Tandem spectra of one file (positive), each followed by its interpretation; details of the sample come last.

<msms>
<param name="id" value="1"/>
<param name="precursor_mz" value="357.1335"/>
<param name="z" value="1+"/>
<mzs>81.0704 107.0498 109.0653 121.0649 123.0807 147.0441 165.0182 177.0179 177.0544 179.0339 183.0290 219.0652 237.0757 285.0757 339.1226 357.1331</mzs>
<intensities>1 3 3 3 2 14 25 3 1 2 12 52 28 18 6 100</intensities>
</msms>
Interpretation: Ion formula C20H21O6+; adduct and structure open. Confidence 1.00. Retention 3.1 min.
Peak formulas, by exact mass: 107.0498: C7H7O+; 109.0653: C7H9O+; 121.0649: C8H9O+; 147.0441: C9H7O2+; 165.0182: C8H5O4+; 177.0179: C9H5O4+; 179.0339: C9H7O4+; 183.0290: C8H7O5+; 219.0652: C12H11O4+; 237.0757: C12H13O5+; 285.0757: C16H13O5+ loss of C4H8O; 339.1226: C20H19O5+ loss of H2O; 357.1331: C20H21O6+ (precursor)

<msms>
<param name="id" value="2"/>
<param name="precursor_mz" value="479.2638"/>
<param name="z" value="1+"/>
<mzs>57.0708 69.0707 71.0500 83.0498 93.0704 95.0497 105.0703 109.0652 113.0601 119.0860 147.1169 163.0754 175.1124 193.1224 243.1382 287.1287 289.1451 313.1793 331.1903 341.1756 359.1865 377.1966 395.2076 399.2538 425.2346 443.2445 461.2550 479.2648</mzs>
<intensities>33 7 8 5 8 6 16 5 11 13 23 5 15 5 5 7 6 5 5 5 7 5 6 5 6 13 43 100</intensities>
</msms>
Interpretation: Ion formula C26H39O8+; adduct and structure open. Confidence 0.97. Retention 3.1 min.
Peak formulas, by exact mass: 57.0708: C4H9+; 69.0707: C5H9+; 71.0500: C4H7O+; 83.0498: C5H7O+; 93.0704: C7H9+; 95.0497: C6H7O+; 105.0703: C8H9+; 109.0652: C7H9O+; 113.0601: C6H9O2+; 119.0860: C9H11+; 147.1169: C11H15+; 163.0754: C10H11O2+; 175.1124: C12H15O+; 193.1224: C12H17O2+; 243.1382: C16H19O2+; 287.1287: C17H19O4+; 289.1451: C17H21O4+; 313.1793: C20H25O3+; 331.1903: C20H27O4+; 359.1865: C21H27O5+; 377.1966: C21H29O6+; 395.2076: C21H31O7+ loss of C5H8O; 399.2538: C25H35O4+ loss of CH4O4; 425.2346: C26H33O5+ loss of 3 H2O; 443.2445: C26H35O6+ loss of 2 H2O; 461.2550: C26H37O7+ loss of H2O; 479.2648: C26H39O8+ (precursor)

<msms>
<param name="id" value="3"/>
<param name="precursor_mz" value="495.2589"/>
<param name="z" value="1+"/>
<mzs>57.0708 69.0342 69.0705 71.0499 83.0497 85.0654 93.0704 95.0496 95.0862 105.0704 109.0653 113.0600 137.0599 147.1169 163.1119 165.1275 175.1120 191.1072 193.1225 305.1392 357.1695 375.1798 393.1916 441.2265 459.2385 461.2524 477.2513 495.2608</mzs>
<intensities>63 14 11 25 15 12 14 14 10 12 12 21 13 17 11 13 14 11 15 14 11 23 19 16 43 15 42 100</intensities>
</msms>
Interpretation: Ion formula C26H39O9+; adduct and structure open. Confidence 0.98. Retention 3.1 min.
Peak formulas, by exact mass: 57.0708: C4H9+; 69.0342: C4H5O+; 69.0705: C5H9+; 71.0499: C4H7O+; 83.0497: C5H7O+; 85.0654: C5H9O+; 93.0704: C7H9+; 95.0496: C6H7O+; 95.0862: C7H11+; 105.0704: C8H9+; 109.0653: C7H9O+; 113.0600: C6H9O2+; 137.0599: C8H9O2+; 147.1169: C11H15+; 163.1119: C11H15O+; 165.1275: C11H17O+; 175.1120: C12H15O+; 191.1072: C12H15O2+; 193.1225: C12H17O2+; 305.1392: C17H21O5+; 375.1798: C21H27O6+; 393.1916: C21H29O7+; 441.2265: C26H33O6+ loss of 3 H2O; 459.2385: C26H35O7+ loss of 2 H2O; 477.2513: C26H37O8+ loss of H2O; 495.2608: C26H39O9+ (precursor)

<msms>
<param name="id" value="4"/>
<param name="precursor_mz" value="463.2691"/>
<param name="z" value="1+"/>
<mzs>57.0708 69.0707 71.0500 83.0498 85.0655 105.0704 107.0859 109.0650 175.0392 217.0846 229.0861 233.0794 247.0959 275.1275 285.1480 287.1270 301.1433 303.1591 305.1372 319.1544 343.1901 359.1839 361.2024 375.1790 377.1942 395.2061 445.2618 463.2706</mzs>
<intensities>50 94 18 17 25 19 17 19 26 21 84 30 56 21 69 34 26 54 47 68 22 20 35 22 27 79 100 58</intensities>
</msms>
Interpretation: Ion formula C26H39O7+; adduct and structure open. Confidence 0.97. Retention 3.1 min.
Peak formulas, by exact mass: 57.0708: C4H9+; 69.0707: C5H9+; 71.0500: C4H7O+; 83.0498: C5H7O+; 85.0655: C5H9O+; 105.0704: C8H9+; 107.0859: C8H11+; 109.0650: C7H9O+; 175.0392: C10H7O3+; 229.0861: C14H13O3+; 247.0959: C14H15O4+; 275.1275: C16H19O4+; 285.1480: C18H21O3+; 287.1270: C17H19O4+; 301.1433: C18H21O4+; 303.1591: C18H23O4+; 319.1544: C18H23O5+; 343.1901: C21H27O4+; 361.2024: C21H29O5+; 375.1790: C21H27O6+ loss of C5H12O; 395.2061: C21H31O7+ loss of C5H8; 445.2618: C26H37O6+ loss of H2O; 463.2706: C26H39O7+ (precursor)

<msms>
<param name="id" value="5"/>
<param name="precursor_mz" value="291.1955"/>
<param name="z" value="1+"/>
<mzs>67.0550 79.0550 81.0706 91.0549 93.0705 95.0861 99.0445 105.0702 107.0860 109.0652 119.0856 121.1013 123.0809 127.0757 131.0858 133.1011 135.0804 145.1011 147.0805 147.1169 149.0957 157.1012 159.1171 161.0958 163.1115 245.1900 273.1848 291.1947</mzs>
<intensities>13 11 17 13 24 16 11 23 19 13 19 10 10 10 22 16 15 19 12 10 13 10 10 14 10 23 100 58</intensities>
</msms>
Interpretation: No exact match. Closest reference: Prostaglandin A1, CCCCCC(O)C=CC1C=CC(=O)C1CCCCCCC(=O)O ([M+H-H2O]+ 319.2268), shifted by -28.0313 (-C2H4). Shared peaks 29, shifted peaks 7. That gives C18H27O3+. Treat the relationship as a lead only. Retention 3.1 min.
Peak formulas, by exact mass: 67.0550: C5H7+; 79.0550: C6H7+; 81.0706: C6H9+; 91.0549: C7H7+; 93.0705: C7H9+; 95.0861: C7H11+; 105.0702: C8H9+; 107.0860: C8H11+; 109.0652: C7H9O+; 119.0856: C9H11+; 123.0809: C8H11O+; 131.0858: C10H11+; 133.1011: C10H13+; 135.0804: C9H11O+; 145.1011: C11H13+; 147.0805: C10H11O+; 147.1169: C11H15+; 157.1012: C12H13+; 159.1171: C12H15+; 161.0958: C11H13O+; 163.1115: C11H15O+; 245.1900: C17H25O+ loss of CH2O2; 273.1848: C18H25O2+ loss of H2O; 291.1947: C18H27O3+ (precursor)

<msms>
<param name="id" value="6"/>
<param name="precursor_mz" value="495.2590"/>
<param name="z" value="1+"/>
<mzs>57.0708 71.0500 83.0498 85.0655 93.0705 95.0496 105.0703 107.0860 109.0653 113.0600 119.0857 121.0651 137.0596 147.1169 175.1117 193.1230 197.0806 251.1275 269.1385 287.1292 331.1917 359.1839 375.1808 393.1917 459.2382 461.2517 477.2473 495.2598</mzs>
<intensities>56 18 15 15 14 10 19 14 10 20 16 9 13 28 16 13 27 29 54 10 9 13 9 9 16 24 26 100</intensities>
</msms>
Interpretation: Ion formula C26H39O9+; adduct and structure open. Confidence 0.97. Retention 3.1 min.
Peak formulas, by exact mass: 57.0708: C4H9+; 71.0500: C4H7O+; 83.0498: C5H7O+; 85.0655: C5H9O+; 93.0705: C7H9+; 95.0496: C6H7O+; 105.0703: C8H9+; 107.0860: C8H11+; 109.0653: C7H9O+; 113.0600: C6H9O2+; 119.0857: C9H11+; 121.0651: C8H9O+; 137.0596: C8H9O2+; 147.1169: C11H15+; 175.1117: C12H15O+; 193.1230: C12H17O2+; 197.0806: C10H13O4+; 251.1275: C14H19O4+; 269.1385: C14H21O5+; 287.1292: C17H19O4+; 331.1917: C20H27O4+; 375.1808: C21H27O6+; 393.1917: C21H29O7+; 459.2382: C26H35O7+ loss of 2 H2O; 477.2473: C26H37O8+ loss of H2O; 495.2598: C26H39O9+ (precursor)

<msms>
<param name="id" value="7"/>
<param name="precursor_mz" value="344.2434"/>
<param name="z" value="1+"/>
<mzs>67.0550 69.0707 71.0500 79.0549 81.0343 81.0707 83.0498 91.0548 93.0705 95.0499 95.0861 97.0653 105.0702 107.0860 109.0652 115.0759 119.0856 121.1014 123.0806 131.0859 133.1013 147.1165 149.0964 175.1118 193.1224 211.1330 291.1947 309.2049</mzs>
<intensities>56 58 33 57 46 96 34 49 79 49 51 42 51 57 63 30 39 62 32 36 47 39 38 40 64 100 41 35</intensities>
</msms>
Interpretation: C18H34NO5+; most likely C18H30O5 as [M+NH4]+. No structure assigned. Confidence 0.95. Retention 3.1 min.
Peak formulas, by exact mass: 67.0550: C5H7+; 69.0707: C5H9+; 71.0500: C4H7O+; 79.0549: C6H7+; 81.0343: C5H5O+; 81.0707: C6H9+; 83.0498: C5H7O+; 91.0548: C7H7+; 93.0705: C7H9+; 95.0499: C6H7O+; 95.0861: C7H11+; 97.0653: C6H9O+; 105.0702: C8H9+; 107.0860: C8H11+; 109.0652: C7H9O+; 115.0759: C6H11O2+; 119.0856: C9H11+; 121.1014: C9H13+; 123.0806: C8H11O+; 131.0859: C10H11+; 133.1013: C10H13+; 147.1165: C11H15+; 149.0964: C10H13O+; 175.1118: C12H15O+; 211.1330: C12H19O3+; 291.1947: C18H27O3+ loss of 2 H2O + NH3

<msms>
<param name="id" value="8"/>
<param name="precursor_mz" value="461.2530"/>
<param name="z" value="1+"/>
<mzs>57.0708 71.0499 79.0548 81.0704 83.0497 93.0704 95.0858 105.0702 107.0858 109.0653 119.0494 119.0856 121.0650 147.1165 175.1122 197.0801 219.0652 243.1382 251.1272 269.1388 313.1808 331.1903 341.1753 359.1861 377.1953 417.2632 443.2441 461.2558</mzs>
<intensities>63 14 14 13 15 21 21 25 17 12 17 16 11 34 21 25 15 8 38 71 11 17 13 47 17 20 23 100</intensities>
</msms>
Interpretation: Ion formula C26H37O7+; adduct and structure open. Confidence 0.98. Retention 3.1 min.
Peak formulas, by exact mass: 57.0708: C4H9+; 71.0499: C4H7O+; 79.0548: C6H7+; 81.0704: C6H9+; 83.0497: C5H7O+; 93.0704: C7H9+; 95.0858: C7H11+; 105.0702: C8H9+; 107.0858: C8H11+; 109.0653: C7H9O+; 119.0494: C8H7O+; 119.0856: C9H11+; 121.0650: C8H9O+; 147.1165: C11H15+; 175.1122: C12H15O+; 219.0652: C12H11O4+; 243.1382: C16H19O2+; 251.1272: C14H19O4+; 269.1388: C14H21O5+; 313.1808: C20H25O3+; 331.1903: C20H27O4+; 341.1753: C21H25O4+; 359.1861: C21H27O5+; 377.1953: C21H29O6+ loss of C5H8O; 417.2632: C25H37O5+ loss of CO2; 443.2441: C26H35O6+ loss of H2O; 461.2558: C26H37O7+ (precursor)

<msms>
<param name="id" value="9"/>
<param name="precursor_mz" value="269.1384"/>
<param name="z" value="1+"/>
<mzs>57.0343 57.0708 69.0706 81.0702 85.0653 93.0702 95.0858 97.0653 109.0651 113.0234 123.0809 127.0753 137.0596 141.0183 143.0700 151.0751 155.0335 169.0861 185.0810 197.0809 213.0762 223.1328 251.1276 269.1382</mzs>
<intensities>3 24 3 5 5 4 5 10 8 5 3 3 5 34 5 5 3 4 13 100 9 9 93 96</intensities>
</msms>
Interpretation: Ion formula C14H21O5+; adduct and structure open. Confidence 0.97. May be an in-source fragment of scan 6. Retention 3.1 min.
Peak formulas, by exact mass: 57.0708: C4H9+; 81.0702: C6H9+; 85.0653: C5H9O+; 95.0858: C7H11+; 97.0653: C6H9O+; 109.0651: C7H9O+; 113.0234: C5H5O3+; 137.0596: C8H9O2+; 141.0183: C6H5O4+; 143.0700: C7H11O3+; 151.0751: C9H11O2+; 185.0810: C9H13O4+ loss of C5H8O; 197.0809: C10H13O4+ loss of C4H8O; 213.0762: C10H13O5+ loss of C4H8; 223.1328: C13H19O3+ loss of CH2O2; 251.1276: C14H19O4+ loss of H2O; 269.1382: C14H21O5+ (precursor)

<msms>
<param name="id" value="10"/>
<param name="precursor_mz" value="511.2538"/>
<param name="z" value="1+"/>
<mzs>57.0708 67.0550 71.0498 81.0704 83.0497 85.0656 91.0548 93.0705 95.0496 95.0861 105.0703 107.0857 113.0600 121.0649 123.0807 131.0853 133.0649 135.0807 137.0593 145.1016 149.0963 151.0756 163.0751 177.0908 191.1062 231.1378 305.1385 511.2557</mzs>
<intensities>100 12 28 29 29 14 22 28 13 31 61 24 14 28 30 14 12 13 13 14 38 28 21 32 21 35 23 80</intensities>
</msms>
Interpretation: Ion formula C26H39O10+; adduct and structure open. Confidence 0.97. Retention 3.2 min.
Peak formulas, by exact mass: 57.0708: C4H9+; 67.0550: C5H7+; 71.0498: C4H7O+; 81.0704: C6H9+; 83.0497: C5H7O+; 85.0656: C5H9O+; 91.0548: C7H7+; 93.0705: C7H9+; 95.0496: C6H7O+; 95.0861: C7H11+; 105.0703: C8H9+; 107.0857: C8H11+; 113.0600: C6H9O2+; 121.0649: C8H9O+; 123.0807: C8H11O+; 131.0853: C10H11+; 133.0649: C9H9O+; 135.0807: C9H11O+; 137.0593: C8H9O2+; 145.1016: C11H13+; 149.0963: C10H13O+; 151.0756: C9H11O2+; 163.0751: C10H11O2+; 177.0908: C11H13O2+; 191.1062: C12H15O2+; 231.1378: C15H19O2+; 305.1385: C17H21O5+; 511.2557: C26H39O10+ (precursor)

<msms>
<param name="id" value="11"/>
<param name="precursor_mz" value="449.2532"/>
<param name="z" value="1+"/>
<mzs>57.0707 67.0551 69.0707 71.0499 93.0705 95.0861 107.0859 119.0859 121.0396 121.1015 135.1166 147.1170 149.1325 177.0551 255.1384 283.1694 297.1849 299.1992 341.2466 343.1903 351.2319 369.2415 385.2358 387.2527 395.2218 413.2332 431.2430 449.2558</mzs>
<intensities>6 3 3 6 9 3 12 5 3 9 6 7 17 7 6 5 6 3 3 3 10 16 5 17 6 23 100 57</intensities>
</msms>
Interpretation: C25H37O7+; most likely C25H36O7 as [M+H]+. No structure assigned. Confidence 0.79. Retention 3.2 min.
Peak formulas, by exact mass: 57.0707: C4H9+; 71.0499: C4H7O+; 93.0705: C7H9+; 107.0859: C8H11+; 119.0859: C9H11+; 121.1015: C9H13+; 135.1166: C10H15+; 147.1170: C11H15+; 149.1325: C11H17+; 177.0551: C10H9O3+; 255.1384: C17H19O2+; 283.1694: C19H23O2+; 297.1849: C20H25O2+; 351.2319: C24H31O2+ loss of CH6O5; 369.2415: C24H33O3+ loss of CH4O4; 387.2527: C24H35O4+ loss of CH2O3; 395.2218: C25H31O4+ loss of 3 H2O; 413.2332: C25H33O5+ loss of 2 H2O; 431.2430: C25H35O6+ loss of H2O; 449.2558: C25H37O7+ (precursor)

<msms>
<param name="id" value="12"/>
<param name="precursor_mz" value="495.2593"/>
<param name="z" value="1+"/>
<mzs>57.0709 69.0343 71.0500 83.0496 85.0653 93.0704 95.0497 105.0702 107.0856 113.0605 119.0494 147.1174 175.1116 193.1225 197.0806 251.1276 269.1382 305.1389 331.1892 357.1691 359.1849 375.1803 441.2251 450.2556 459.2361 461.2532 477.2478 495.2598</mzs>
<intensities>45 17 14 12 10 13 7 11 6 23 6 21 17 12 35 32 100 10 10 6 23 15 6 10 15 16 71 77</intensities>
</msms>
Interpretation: Ion formula C26H39O9+; adduct and structure open. Confidence 0.97. Retention 3.2 min.
Peak formulas, by exact mass: 57.0709: C4H9+; 69.0343: C4H5O+; 71.0500: C4H7O+; 83.0496: C5H7O+; 85.0653: C5H9O+; 93.0704: C7H9+; 95.0497: C6H7O+; 105.0702: C8H9+; 107.0856: C8H11+; 113.0605: C6H9O2+; 119.0494: C8H7O+; 147.1174: C11H15+; 175.1116: C12H15O+; 193.1225: C12H17O2+; 197.0806: C10H13O4+; 251.1276: C14H19O4+; 269.1382: C14H21O5+; 305.1389: C17H21O5+; 359.1849: C21H27O5+; 375.1803: C21H27O6+; 477.2478: C26H37O8+ loss of H2O; 495.2598: C26H39O9+ (precursor)

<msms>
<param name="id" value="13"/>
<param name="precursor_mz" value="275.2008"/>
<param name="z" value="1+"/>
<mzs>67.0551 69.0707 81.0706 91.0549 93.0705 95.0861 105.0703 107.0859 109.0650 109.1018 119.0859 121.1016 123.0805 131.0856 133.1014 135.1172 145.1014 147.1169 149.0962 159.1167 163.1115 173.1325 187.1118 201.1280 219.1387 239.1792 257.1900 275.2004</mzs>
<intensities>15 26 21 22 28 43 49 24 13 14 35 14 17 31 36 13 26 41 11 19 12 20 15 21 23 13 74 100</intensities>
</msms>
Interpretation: Ion formula C18H27O2+; adduct and structure open. Class: Fatty Acyls. Confidence 1.00. Retention 3.2 min.
Peak formulas, by exact mass: 67.0551: C5H7+; 69.0707: C5H9+; 81.0706: C6H9+; 91.0549: C7H7+; 93.0705: C7H9+; 95.0861: C7H11+; 105.0703: C8H9+; 107.0859: C8H11+; 109.0650: C7H9O+; 109.1018: C8H13+; 119.0859: C9H11+; 121.1016: C9H13+; 123.0805: C8H11O+; 131.0856: C10H11+; 133.1014: C10H13+; 135.1172: C10H15+; 145.1014: C11H13+; 147.1169: C11H15+; 149.0962: C10H13O+; 159.1167: C12H15+; 163.1115: C11H15O+; 173.1325: C13H17+; 187.1118: C13H15O+ loss of C5H12O; 201.1280: C14H17O+ loss of C4H10O; 219.1387: C14H19O2+ loss of C4H8; 239.1792: C18H23+ loss of 2 H2O; 257.1900: C18H25O+ loss of H2O; 275.2004: C18H27O2+ (precursor)

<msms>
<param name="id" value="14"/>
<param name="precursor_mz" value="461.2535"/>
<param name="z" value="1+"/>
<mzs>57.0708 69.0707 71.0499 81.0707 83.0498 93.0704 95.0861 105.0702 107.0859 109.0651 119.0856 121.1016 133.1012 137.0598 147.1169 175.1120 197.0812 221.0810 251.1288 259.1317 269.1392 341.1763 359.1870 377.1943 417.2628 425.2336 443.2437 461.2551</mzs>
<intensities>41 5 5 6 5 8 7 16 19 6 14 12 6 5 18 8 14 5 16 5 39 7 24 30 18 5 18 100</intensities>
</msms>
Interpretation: Ion formula C26H37O7+; adduct and structure open. Confidence 0.98. Co-elutes with scan 12, which gives this ion as a fragment: possibly formed in the source. Retention 3.2 min.
Peak formulas, by exact mass: 57.0708: C4H9+; 69.0707: C5H9+; 71.0499: C4H7O+; 81.0707: C6H9+; 83.0498: C5H7O+; 93.0704: C7H9+; 95.0861: C7H11+; 105.0702: C8H9+; 107.0859: C8H11+; 109.0651: C7H9O+; 119.0856: C9H11+; 121.1016: C9H13+; 133.1012: C10H13+; 137.0598: C8H9O2+; 147.1169: C11H15+; 175.1120: C12H15O+; 197.0812: C10H13O4+; 221.0810: C12H13O4+; 251.1288: C14H19O4+; 269.1392: C14H21O5+; 341.1763: C21H25O4+; 359.1870: C21H27O5+; 417.2628: C25H37O5+ loss of CO2; 425.2336: C26H33O5+ loss of 2 H2O; 443.2437: C26H35O6+ loss of H2O; 461.2551: C26H37O7+ (precursor)

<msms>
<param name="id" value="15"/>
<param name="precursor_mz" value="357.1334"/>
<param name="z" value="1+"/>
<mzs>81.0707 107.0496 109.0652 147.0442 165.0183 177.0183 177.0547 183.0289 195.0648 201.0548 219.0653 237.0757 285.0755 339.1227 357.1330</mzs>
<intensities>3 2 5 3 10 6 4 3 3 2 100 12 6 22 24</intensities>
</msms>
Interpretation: Ion formula C20H21O6+; adduct and structure open. Confidence 1.00. Retention 3.2 min.
Peak formulas, by exact mass: 109.0652: C7H9O+; 165.0183: C8H5O4+; 177.0183: C9H5O4+; 177.0547: C10H9O3+; 219.0653: C12H11O4+; 237.0757: C12H13O5+; 285.0755: C16H13O5+ loss of C4H8O; 339.1227: C20H19O5+ loss of H2O; 357.1330: C20H21O6+ (precursor)

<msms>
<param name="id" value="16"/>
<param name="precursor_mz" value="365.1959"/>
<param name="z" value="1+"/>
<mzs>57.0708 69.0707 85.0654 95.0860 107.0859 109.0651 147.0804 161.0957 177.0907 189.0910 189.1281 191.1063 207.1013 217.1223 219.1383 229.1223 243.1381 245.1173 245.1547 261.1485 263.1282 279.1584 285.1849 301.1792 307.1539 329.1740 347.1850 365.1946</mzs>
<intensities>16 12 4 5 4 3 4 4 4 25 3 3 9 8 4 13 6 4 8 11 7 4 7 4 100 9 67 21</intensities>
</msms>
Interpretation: C20H29O6+; most likely C20H28O6 as [M+H]+. No structure assigned. Confidence 0.91. Retention 3.2 min.
Ranked candidates for C20H28O6 [M+H]+: CC(=O)CC1OC2C3C(CC(=O)C(C)(O)C13)C(C)COC2(C)C=CC=O 0.12; CCC(C)C1(O)OC2CC3(C)OC(=CC3=O)C(C)CC3OC(=O)C1(C)C32 (in silico) 0.05; other 0.83
Peak formulas, by exact mass: 57.0708: C4H9+; 69.0707: C5H9+; 95.0860: C7H11+; 107.0859: C8H11+; 189.0910: C12H13O2+; 207.1013: C12H15O3+; 217.1223: C14H17O2+; 229.1223: C15H17O2+; 243.1381: C16H19O2+; 245.1547: C16H21O2+; 261.1485: C16H21O3+; 263.1282: C15H19O4+; 285.1849: C19H25O2+ loss of CH4O4; 307.1539: C17H23O5+ loss of C3H6O; 329.1740: C20H25O4+ loss of 2 H2O; 347.1850: C20H27O5+ loss of H2O; 365.1946: C20H29O6+ (precursor)

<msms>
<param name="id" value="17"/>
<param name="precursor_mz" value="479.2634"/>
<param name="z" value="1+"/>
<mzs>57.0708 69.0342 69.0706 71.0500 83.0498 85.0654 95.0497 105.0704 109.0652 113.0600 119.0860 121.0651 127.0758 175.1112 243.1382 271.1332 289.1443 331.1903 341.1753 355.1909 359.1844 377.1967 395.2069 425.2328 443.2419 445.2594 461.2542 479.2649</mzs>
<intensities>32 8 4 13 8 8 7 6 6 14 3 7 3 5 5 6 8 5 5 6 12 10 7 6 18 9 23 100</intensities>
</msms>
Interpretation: Ion formula C26H39O8+; adduct and structure open. Confidence 0.97. Retention 3.2 min.
Peak formulas, by exact mass: 57.0708: C4H9+; 69.0342: C4H5O+; 69.0706: C5H9+; 71.0500: C4H7O+; 83.0498: C5H7O+; 85.0654: C5H9O+; 95.0497: C6H7O+; 105.0704: C8H9+; 109.0652: C7H9O+; 113.0600: C6H9O2+; 119.0860: C9H11+; 121.0651: C8H9O+; 127.0758: C7H11O2+; 175.1112: C12H15O+; 243.1382: C16H19O2+; 271.1332: C17H19O3+; 289.1443: C17H21O4+; 331.1903: C20H27O4+; 359.1844: C21H27O5+; 377.1967: C21H29O6+; 395.2069: C21H31O7+ loss of C5H8O; 425.2328: C26H33O5+ loss of 3 H2O; 443.2419: C26H35O6+ loss of 2 H2O; 461.2542: C26H37O7+ loss of H2O; 479.2649: C26H39O8+ (precursor)

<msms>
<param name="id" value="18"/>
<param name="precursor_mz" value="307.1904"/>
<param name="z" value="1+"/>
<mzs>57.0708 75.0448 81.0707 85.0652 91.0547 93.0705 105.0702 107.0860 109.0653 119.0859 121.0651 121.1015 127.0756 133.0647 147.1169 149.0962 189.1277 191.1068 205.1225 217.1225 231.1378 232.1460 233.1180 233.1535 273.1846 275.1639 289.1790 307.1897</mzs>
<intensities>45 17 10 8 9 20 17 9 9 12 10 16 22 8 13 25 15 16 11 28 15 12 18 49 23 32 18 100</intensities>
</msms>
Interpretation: Ion formula C18H27O4+; adduct and structure open. Confidence 0.98. Retention 3.2 min.
Peak formulas, by exact mass: 57.0708: C4H9+; 75.0448: C3H7O2+; 81.0707: C6H9+; 85.0652: C5H9O+; 91.0547: C7H7+; 93.0705: C7H9+; 105.0702: C8H9+; 107.0860: C8H11+; 109.0653: C7H9O+; 119.0859: C9H11+; 121.0651: C8H9O+; 121.1015: C9H13+; 127.0756: C7H11O2+; 133.0647: C9H9O+; 147.1169: C11H15+; 149.0962: C10H13O+; 189.1277: C13H17O+; 191.1068: C12H15O2+; 205.1225: C13H17O2+; 217.1225: C14H17O2+ loss of C4H10O2; 231.1378: C15H19O2+ loss of C3H8O2; 232.1460: C15H20O2+•; 233.1180: C14H17O3+ loss of C4H10O; 233.1535: C15H21O2+ loss of C3H6O2; 275.1639: C17H23O3+ loss of CH4O; 289.1790: C18H25O3+ loss of H2O; 307.1897: C18H27O4+ (precursor)

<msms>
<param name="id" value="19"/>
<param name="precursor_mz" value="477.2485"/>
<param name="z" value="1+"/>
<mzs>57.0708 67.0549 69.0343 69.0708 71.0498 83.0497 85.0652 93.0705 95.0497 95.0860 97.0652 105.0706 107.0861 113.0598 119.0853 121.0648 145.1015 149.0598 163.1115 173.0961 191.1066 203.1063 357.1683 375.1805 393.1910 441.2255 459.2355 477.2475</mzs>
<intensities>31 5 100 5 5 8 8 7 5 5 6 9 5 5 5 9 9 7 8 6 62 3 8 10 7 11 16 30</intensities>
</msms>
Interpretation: Ion formula C26H37O8+; adduct and structure open. Confidence 0.93. Retention 3.2 min.
Peak formulas, by exact mass: 57.0708: C4H9+; 67.0549: C5H7+; 69.0343: C4H5O+; 69.0708: C5H9+; 71.0498: C4H7O+; 83.0497: C5H7O+; 85.0652: C5H9O+; 93.0705: C7H9+; 95.0497: C6H7O+; 95.0860: C7H11+; 97.0652: C6H9O+; 105.0706: C8H9+; 107.0861: C8H11+; 113.0598: C6H9O2+; 119.0853: C9H11+; 121.0648: C8H9O+; 145.1015: C11H13+; 149.0598: C9H9O2+; 163.1115: C11H15O+; 173.0961: C12H13O+; 191.1066: C12H15O2+; 375.1805: C21H27O6+; 393.1910: C21H29O7+ loss of C5H8O; 477.2475: C26H37O8+ (precursor)

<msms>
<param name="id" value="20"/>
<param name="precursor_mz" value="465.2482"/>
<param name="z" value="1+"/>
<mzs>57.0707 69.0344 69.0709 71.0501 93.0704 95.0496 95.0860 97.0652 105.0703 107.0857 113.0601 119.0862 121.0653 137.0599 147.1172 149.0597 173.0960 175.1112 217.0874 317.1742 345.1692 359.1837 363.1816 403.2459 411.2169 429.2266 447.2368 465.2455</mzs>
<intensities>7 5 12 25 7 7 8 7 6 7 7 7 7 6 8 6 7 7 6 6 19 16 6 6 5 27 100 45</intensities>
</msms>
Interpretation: Ion formula C25H37O8+; adduct and structure open. Confidence 0.95. Retention 3.2 min.
Peak formulas, by exact mass: 57.0707: C4H9+; 69.0344: C4H5O+; 69.0709: C5H9+; 71.0501: C4H7O+; 93.0704: C7H9+; 95.0496: C6H7O+; 95.0860: C7H11+; 97.0652: C6H9O+; 105.0703: C8H9+; 107.0857: C8H11+; 113.0601: C6H9O2+; 119.0862: C9H11+; 121.0653: C8H9O+; 137.0599: C8H9O2+; 147.1172: C11H15+; 149.0597: C9H9O2+; 173.0960: C12H13O+; 175.1112: C12H15O+; 217.0874: C13H13O3+; 317.1742: C19H25O4+; 345.1692: C20H25O5+; 363.1816: C20H27O6+; 411.2169: C25H31O5+ loss of 3 H2O; 429.2266: C25H33O6+ loss of 2 H2O; 447.2368: C25H35O7+ loss of H2O; 465.2455: C25H37O8+ (precursor)

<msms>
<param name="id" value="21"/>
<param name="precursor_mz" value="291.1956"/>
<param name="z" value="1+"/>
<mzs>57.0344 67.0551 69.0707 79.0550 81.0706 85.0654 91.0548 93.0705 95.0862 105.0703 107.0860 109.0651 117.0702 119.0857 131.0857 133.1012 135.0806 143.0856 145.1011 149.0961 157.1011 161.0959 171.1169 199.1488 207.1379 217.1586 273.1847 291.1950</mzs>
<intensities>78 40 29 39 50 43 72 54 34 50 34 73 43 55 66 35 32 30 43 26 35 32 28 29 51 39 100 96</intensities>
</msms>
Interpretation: Ion formula C18H27O3+; adduct and structure open. Confidence 1.00. Retention 3.2 min.
Peak formulas, by exact mass: 57.0344: C3H5O+; 67.0551: C5H7+; 69.0707: C5H9+; 79.0550: C6H7+; 81.0706: C6H9+; 85.0654: C5H9O+; 91.0548: C7H7+; 93.0705: C7H9+; 95.0862: C7H11+; 105.0703: C8H9+; 107.0860: C8H11+; 109.0651: C7H9O+; 117.0702: C9H9+; 119.0857: C9H11+; 131.0857: C10H11+; 133.1012: C10H13+; 135.0806: C9H11O+; 143.0856: C11H11+; 145.1011: C11H13+; 149.0961: C10H13O+; 157.1011: C12H13+; 161.0959: C11H13O+; 171.1169: C13H15+; 199.1488: C15H19+ loss of C3H8O3; 207.1379: C13H19O2+ loss of C5H8O; 217.1586: C15H21O+ loss of C3H6O2; 273.1847: C18H25O2+ loss of H2O; 291.1950: C18H27O3+ (precursor)

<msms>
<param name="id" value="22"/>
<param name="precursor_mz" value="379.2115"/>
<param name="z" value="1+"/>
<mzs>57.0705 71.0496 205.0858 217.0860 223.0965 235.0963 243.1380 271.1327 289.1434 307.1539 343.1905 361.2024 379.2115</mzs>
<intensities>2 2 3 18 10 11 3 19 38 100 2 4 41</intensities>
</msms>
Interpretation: C21H31O6+; most likely C21H30O6 as [M+H]+. No structure assigned. Confidence 0.75. Retention 3.2 min.
Peak formulas, by exact mass: 217.0860: C13H13O3+; 223.0965: C12H15O4+; 235.0963: C13H15O4+; 289.1434: C17H21O4+ loss of C4H10O2; 307.1539: C17H23O5+ loss of C4H8O; 379.2115: C21H31O6+ (precursor)

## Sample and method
Organism or sample type: Mallotus paniculatus
MS platform: Q Exactive
Material: leaves
Extract: ethyl acetate (100%)
Method: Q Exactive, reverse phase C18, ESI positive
Dataset: sdiv ecometabolomics toydataset
